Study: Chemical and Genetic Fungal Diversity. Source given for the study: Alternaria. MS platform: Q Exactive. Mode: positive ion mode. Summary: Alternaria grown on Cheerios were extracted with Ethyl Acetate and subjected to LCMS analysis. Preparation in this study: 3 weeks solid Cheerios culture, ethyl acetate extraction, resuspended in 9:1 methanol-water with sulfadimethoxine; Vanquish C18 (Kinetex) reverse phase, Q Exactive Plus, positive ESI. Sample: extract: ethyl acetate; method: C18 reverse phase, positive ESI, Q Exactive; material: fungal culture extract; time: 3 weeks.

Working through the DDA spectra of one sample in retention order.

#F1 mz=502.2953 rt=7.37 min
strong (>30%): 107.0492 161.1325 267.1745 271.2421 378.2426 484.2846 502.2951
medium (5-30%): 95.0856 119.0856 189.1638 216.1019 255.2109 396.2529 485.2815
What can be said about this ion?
Ion formula C32H40NO4+; adduct and structure open. Estimated probability 0.99.

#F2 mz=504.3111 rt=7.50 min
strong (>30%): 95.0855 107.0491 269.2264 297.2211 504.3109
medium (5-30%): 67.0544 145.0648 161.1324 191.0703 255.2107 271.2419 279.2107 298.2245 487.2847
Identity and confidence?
Ion formula C32H42NO4+; adduct and structure open. Estimated probability 0.99.

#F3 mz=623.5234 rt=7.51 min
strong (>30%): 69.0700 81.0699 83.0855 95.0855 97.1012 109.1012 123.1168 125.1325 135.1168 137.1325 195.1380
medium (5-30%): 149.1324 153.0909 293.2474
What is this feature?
Level 4: C38H71O6+.

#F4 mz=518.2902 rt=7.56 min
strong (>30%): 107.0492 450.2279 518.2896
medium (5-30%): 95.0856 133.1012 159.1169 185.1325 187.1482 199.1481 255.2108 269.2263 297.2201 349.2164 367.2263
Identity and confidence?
Ion formula C32H40NO5+; adduct and structure open. Estimated probability 0.93.

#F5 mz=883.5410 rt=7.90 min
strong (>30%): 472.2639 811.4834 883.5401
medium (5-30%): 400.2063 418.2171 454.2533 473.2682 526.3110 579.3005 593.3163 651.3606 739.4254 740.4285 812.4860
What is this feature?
Not annotated.
